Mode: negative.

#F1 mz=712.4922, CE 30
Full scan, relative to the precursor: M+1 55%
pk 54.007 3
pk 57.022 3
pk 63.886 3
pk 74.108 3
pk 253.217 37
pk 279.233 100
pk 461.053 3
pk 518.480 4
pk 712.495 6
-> Lipid PE 34:3 (C39H72NO8P, [M-H]-); chains and positions are not fixed. RT = 15.7 min.
Annotated peaks: 253.217 C16H29O2-; 279.233 C18H31O2-; 518.480 C30H64NO5- loss of C9H7O3P; 712.495 precursor

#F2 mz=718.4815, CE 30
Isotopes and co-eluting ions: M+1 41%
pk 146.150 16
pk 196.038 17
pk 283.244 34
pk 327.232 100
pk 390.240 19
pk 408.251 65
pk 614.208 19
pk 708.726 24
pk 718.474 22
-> Lipid PE O-36:7 (C41H70NO7P, [M-H]-); chains and positions are not fixed. RT = 15.7 min.
Annotated peaks: 196.038 C5H11NO5P-; 283.244 C21H31-; 327.232 C22H31O2-; 390.240 C19H37NO5P-; 408.251 C19H39NO6P-; 718.474 precursor

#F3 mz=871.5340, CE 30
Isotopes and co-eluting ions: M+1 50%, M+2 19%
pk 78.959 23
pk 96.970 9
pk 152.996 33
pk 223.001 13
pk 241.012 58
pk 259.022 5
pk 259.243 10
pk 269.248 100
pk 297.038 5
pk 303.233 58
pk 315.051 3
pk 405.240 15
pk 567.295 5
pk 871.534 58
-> Head-group and chain ions give phosphatidylinositol: PI 17:0_20:4, C46H81O13P, [M-H]-. RT = 15.7 min.
Annotated peaks: 78.959 O3P-; 96.970 H2O4P-; 152.996 C3H6O5P-; 223.001 C6H8O7P-; 241.012 C6H10O8P-; 259.022 C6H12O9P-; 259.243 C19H31-; 269.248 C17H33O2-; 297.038 C9H14O9P-; 303.233 C20H31O2-; 567.295 C26H48O11P-; 871.534 precursor

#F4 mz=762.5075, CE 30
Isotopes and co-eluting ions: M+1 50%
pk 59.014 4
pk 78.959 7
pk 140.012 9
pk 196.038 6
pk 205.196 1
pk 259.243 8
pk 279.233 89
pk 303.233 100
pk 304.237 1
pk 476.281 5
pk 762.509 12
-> Head-group and chain ions give phosphatidylethanolamine: PE 18:2_20:4, C43H74NO8P, [M-H]-. RT = 15.7 min.
Annotated peaks: 78.959 O3P-; 140.012 C2H7NO4P-; 196.038 C5H11NO5P-; 259.243 C19H31-; 279.233 C18H31O2-; 303.233 C20H31O2-; 762.509 precursor

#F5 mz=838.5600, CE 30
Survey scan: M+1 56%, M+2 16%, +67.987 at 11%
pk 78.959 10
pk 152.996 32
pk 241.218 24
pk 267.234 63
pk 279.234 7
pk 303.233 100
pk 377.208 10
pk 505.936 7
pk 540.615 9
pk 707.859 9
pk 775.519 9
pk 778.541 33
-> [M+HCOO]- of PC 17:1_20:4, C45H80NO8P (rule-based lipid annotation). RT = 15.7 min.
Annotated peaks: 78.959 O3P-; 152.996 C3H6O5P-; 241.218 C15H29O2-; 267.234 C17H31O2-; 279.234 C18H31O2-; 303.233 C20H31O2-; 778.541 C44H77NO8P- loss of C2H4O2

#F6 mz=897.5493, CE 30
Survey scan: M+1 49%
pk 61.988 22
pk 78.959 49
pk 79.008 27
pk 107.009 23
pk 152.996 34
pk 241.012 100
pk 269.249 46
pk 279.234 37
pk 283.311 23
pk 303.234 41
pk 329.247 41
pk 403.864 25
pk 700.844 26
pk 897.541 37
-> [M-H]- of PI 17:0_22:5, C48H83O13P (rule-based lipid annotation). RT = 15.7 min.
Annotated peaks: 78.959 O3P-; 152.996 C3H6O5P-; 241.012 C6H10O8P-; 269.249 C17H33O2-; 897.541 precursor

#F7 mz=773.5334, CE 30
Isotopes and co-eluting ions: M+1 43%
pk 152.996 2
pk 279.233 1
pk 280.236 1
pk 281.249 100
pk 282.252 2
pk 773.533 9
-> phosphatidylglycerol (or its isomer BMP); PG 18:1_18:1; C42H79O10P; [M-H]-. Chain lengths come from the fragments; sn-positions and double-bond positions are open. RT = 15.8 min.
Annotated peaks: 281.249 C18H33O2-; 773.533 precursor

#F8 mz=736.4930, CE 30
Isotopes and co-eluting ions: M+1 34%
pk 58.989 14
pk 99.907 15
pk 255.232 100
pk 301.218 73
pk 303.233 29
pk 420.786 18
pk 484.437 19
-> C41H71NO8P-; most likely C41H72NO8P as [M-H]-. No structure assigned. RT = 15.8 min.
Annotated peaks: 255.232 C16H31O2-; 301.218 C20H29O2-; 303.233 C20H31O2-; 484.437 C29H58NO4-

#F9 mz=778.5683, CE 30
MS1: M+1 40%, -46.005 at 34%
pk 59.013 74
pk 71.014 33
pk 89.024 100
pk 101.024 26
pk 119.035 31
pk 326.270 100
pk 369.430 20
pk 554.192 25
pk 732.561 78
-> The ion is C41H80NO12-. RT = 15.8 min.
Annotated peaks: 59.013 C2H3O2-; 71.014 C3H3O2-; 89.024 C3H5O3-; 101.024 C4H5O3-; 119.035 C4H7O4-; 326.270 C19H36NO3-

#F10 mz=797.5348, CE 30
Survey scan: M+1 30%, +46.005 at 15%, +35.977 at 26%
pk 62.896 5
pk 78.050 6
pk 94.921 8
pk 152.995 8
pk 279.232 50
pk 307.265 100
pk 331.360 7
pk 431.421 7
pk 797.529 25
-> Fragments are those of a phosphatidylglycerol (or its isomer BMP). Mass fits PG 18:2_20:2, C44H79O10P, as [M-H]-. RT = 15.9 min.
Annotated peaks: 152.995 C3H6O5P-; 279.232 C18H31O2-; 797.529 precursor

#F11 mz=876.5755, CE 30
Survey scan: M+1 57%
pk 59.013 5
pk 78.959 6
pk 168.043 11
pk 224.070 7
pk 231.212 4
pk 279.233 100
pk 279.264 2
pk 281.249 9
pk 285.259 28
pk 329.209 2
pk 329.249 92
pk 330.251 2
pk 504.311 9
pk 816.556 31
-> phosphatidylcholine; PC 18:2_22:5; C48H82NO8P; [M+HCOO]-. RT = 15.9 min.
Annotated peaks: 59.013 C2H3O2-; 78.959 O3P-; 168.043 C4H11NO4P-; 224.070 C7H15NO5P-; 231.212 C17H27-; 279.233 C18H31O2-; 281.249 C18H33O2-; 285.259 C21H33-; 329.249 C22H33O2-; 816.556 C47H79NO8P- loss of C2H4O2

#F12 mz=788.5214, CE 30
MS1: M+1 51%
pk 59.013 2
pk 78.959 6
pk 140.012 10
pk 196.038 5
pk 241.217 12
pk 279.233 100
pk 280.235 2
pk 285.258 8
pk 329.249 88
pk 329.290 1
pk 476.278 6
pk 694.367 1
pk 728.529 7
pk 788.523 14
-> PE 18:2_22:5, C45H76NO8P, [M-H]-; phosphatidylethanolamine by its class-specific fragments. RT = 15.9 min.
Annotated peaks: 78.959 O3P-; 140.012 C2H7NO4P-; 196.038 C5H11NO5P-; 241.217 C15H29O2-; 279.233 C18H31O2-; 285.258 C21H33-; 329.249 C22H33O2-; 476.278 C23H43NO7P-; 788.523 precursor

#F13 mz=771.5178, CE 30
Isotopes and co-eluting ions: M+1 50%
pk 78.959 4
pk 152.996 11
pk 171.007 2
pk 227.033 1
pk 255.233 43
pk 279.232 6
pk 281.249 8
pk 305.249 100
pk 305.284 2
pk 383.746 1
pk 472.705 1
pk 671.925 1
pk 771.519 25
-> Level 3: PG 16:0_20:3 | C42H77O10P | [M-H]-. RT = 15.9 min.
Annotated peaks: 152.996 C3H6O5P-; 255.233 C16H31O2-; 279.232 C18H31O2-; 281.249 C18H33O2-; 305.249 C20H33O2-; 771.519 precursor

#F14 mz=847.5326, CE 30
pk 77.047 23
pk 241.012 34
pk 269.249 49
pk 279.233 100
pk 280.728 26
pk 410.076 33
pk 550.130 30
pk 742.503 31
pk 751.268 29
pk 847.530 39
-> Lipid: PI 17:0_18:2 (C44H81O13P, [M-H]-). RT = 16.0 min.
Annotated peaks: 241.012 C6H10O8P-; 269.249 C17H33O2-; 279.233 C18H31O2-; 410.076 C18H19O9P-•; 742.503 C44H70O9-•; 847.530 precursor

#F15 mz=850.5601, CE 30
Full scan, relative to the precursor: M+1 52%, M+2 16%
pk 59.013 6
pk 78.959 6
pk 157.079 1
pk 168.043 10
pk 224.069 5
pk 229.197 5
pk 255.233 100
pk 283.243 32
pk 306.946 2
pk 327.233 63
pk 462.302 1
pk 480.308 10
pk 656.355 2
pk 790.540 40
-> Lipid: PC 16:0_22:6 (C46H80NO8P, [M+HCOO]-). RT = 16.0 min.
Annotated peaks: 59.013 C2H3O2-; 78.959 O3P-; 168.043 C4H11NO4P-; 224.069 C7H15NO5P-; 255.233 C16H31O2-; 283.243 C21H31-; 327.233 C22H31O2-; 480.308 C23H47NO7P-; 790.540 C45H77NO8P- loss of C2H4O2

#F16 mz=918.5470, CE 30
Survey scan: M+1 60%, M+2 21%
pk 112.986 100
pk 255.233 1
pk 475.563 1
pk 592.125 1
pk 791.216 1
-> The ion is C48H82NNaO12P-. This ion alone may not settle the call. RT = 16.0 min.
Annotated peaks: 112.986 C2H2NaO4-

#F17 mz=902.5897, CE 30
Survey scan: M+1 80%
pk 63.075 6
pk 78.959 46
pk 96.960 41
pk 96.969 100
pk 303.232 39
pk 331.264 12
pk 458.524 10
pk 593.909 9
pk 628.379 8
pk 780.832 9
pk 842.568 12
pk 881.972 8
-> [M+HCOO]- of PC 20:4_22:4, C50H84NO8P (rule-based lipid annotation). RT = 16.2 min.
Annotated peaks: 78.959 O3P-; 96.969 H2O4P-; 303.232 C20H31O2-; 331.264 C22H35O2-; 842.568 C49H81NO8P- loss of C2H4O2

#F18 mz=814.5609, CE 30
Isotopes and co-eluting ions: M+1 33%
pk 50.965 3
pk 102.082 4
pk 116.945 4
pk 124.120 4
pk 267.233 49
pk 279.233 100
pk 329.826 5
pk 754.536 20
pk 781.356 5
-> Lipid: PC 17:1_18:2 (C43H80NO8P, [M+HCOO]-). RT = 16.2 min.
Annotated peaks: 267.233 C17H31O2-; 279.233 C18H31O2-

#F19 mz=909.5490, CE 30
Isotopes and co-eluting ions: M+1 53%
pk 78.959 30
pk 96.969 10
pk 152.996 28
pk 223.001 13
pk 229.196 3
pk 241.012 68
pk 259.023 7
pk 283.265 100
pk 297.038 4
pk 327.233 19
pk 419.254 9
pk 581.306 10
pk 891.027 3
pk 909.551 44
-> [M-H]- of PI 18:0_22:6, C49H83O13P (rule-based lipid annotation). Chain lengths come from the fragments; sn-positions and double-bond positions are open. RT = 16.2 min.
Annotated peaks: 78.959 O3P-; 96.969 H2O4P-; 152.996 C3H6O5P-; 223.001 C6H8O7P-; 241.012 C6H10O8P-; 259.023 C6H12O9P-; 327.233 C22H31O2-; 909.551 precursor

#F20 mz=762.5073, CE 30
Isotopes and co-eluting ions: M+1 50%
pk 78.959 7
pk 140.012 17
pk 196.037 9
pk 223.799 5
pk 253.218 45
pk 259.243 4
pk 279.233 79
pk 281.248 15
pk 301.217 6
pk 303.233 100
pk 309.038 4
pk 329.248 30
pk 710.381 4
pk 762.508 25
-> [M-H]- of PE 38:6, C43H74NO8P (rule-based lipid annotation). RT = 16.2 min.
Annotated peaks: 78.959 O3P-; 140.012 C2H7NO4P-; 196.037 C5H11NO5P-; 259.243 C19H31-; 279.233 C18H31O2-; 281.248 C18H33O2-; 301.217 C20H29O2-; 303.233 C20H31O2-; 329.248 C22H33O2-; 762.508 precursor

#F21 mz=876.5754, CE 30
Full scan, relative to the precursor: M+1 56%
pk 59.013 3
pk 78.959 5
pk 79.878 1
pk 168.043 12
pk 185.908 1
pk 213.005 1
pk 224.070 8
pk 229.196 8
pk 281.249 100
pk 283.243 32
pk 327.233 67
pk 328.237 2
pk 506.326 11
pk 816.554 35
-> Lipid: PC 18:1_22:6 (C48H82NO8P, [M+HCOO]-). RT = 16.2 min.
Annotated peaks: 78.959 O3P-; 168.043 C4H11NO4P-; 224.070 C7H15NO5P-; 229.196 C17H25-; 281.249 C18H33O2-; 283.243 C21H31-; 327.233 C22H31O2-; 506.326 C25H49NO7P-; 816.554 C47H79NO8P- loss of C2H4O2

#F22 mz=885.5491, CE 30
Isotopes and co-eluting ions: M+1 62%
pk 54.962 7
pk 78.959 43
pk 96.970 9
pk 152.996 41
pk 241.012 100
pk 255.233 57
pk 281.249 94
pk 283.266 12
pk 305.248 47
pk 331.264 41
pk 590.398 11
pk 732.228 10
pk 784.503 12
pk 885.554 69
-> [M-H]- of PI 38:4, C47H83O13P (rule-based lipid annotation). RT = 16.2 min.
Annotated peaks: 78.959 O3P-; 96.970 H2O4P-; 152.996 C3H6O5P-; 241.012 C6H10O8P-; 255.233 C16H31O2-; 281.249 C18H33O2-; 305.248 C20H33O2-; 331.264 C22H35O2-; 784.503 C46H73O8P-•; 885.554 precursor

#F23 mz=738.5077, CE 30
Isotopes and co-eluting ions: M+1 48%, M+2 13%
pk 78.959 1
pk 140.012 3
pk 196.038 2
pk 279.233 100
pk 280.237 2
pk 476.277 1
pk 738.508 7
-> PE 18:2_18:2, C41H74NO8P, [M-H]-; phosphatidylethanolamine by its class-specific fragments. Chain lengths come from the fragments; sn-positions and double-bond positions are open. RT = 16.2 min.
Annotated peaks: 279.233 C18H31O2-; 738.508 precursor

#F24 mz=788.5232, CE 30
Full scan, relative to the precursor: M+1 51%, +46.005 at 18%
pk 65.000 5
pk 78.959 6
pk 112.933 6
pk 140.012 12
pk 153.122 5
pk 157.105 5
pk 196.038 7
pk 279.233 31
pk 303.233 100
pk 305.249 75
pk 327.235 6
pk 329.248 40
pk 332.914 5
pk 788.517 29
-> PE 40:7, C45H76NO8P, [M-H]-; phosphatidylethanolamine by its class-specific fragments. RT = 16.2 min.
Annotated peaks: 78.959 O3P-; 140.012 C2H7NO4P-; 196.038 C5H11NO5P-; 279.233 C18H31O2-; 303.233 C20H31O2-; 305.249 C20H33O2-; 329.248 C22H33O2-; 788.517 precursor

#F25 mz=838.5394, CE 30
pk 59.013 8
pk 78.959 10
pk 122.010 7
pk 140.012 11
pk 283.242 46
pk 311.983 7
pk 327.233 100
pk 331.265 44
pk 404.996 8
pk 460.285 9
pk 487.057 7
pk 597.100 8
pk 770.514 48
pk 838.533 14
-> C49H77NO8P-; most likely C49H78NO8P as [M-H]-. No structure assigned. Class: Glycerophospholipids. RT = 16.3 min.
Annotated peaks: 59.013 C2H3O2-; 78.959 O3P-; 122.010 C2H4NO5-; 140.012 C2H7NO4P-; 283.242 C21H31-; 327.233 C22H31O2-; 331.265 C22H35O2-; 460.285 C30H38NO3-; 770.514 C45H73NO7P- loss of C4H4O; 838.533 precursor

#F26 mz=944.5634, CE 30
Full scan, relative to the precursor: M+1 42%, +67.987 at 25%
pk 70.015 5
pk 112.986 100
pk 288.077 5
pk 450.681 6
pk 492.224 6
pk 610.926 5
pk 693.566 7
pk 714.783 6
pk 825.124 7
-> The ion is C50H84NNaO12P-. This ion alone may not settle the call. RT = 16.3 min.
Annotated peaks: 112.986 C2H2NaO4-; 288.077 C13H16NNaO3P-; 492.224 C25H34NO9-

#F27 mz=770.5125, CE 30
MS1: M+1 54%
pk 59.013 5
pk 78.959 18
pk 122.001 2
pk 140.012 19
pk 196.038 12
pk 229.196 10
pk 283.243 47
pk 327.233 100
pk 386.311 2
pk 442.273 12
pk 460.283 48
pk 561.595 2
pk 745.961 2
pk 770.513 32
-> The ion is C45H73NO7P-. Class: Glycerophospholipids. RT = 16.3 min.
Annotated peaks: 59.013 C2H3O2-; 78.959 O3P-; 140.012 C2H7NO4P-; 196.038 C5H11NO5P-; 229.196 C17H25-; 283.243 C21H31-; 327.233 C22H31O2-; 442.273 C23H41NO5P-; 460.283 C23H43NO6P-; 770.513 precursor

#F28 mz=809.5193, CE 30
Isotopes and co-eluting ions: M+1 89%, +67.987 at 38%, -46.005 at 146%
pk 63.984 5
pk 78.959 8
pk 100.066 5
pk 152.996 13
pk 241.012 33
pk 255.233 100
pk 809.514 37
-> Fragments are those of a phosphatidylinositol. Mass fits PI 16:0_16:0, C41H79O13P, as [M-H]-. RT = 16.3 min.
Annotated peaks: 78.959 O3P-; 152.996 C3H6O5P-; 241.012 C6H10O8P-; 255.233 C16H31O2-; 809.514 precursor

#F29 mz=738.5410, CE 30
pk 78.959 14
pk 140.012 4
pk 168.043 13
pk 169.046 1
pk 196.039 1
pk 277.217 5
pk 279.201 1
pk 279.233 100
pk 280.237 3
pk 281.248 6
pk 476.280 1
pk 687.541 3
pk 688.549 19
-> Best ion formula, uncertain: C42H77NO7P-. RT = 16.4 min.
Annotated peaks: 78.959 O3P-; 140.012 C2H7NO4P-; 168.043 C4H11NO4P-; 277.217 C18H29O2-; 279.233 C18H31O2-; 281.248 C18H33O2-

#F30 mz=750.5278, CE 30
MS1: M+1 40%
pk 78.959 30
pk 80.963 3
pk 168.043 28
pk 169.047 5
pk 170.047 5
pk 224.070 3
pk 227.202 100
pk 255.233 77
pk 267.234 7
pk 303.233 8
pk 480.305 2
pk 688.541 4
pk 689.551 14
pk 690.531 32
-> C39H77NO10P-; most likely C38H76NO8P as [M+HCOO]-. No structure assigned. RT = 16.4 min.
Annotated peaks: 78.959 O3P-; 168.043 C4H11NO4P-; 227.202 C14H27O2-; 255.233 C16H31O2-; 267.234 C17H31O2-; 303.233 C20H31O2-

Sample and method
MS platform: Thermo Q Exactive Orbitrap
This injection: run type: pooled QC; method: negative mode; chromatography: Reversed phase; Imtakt Cadenza CD-C18 (150 x 2.1mm, 3um); treatment: High Fat Diet; sample source: Heart
Study: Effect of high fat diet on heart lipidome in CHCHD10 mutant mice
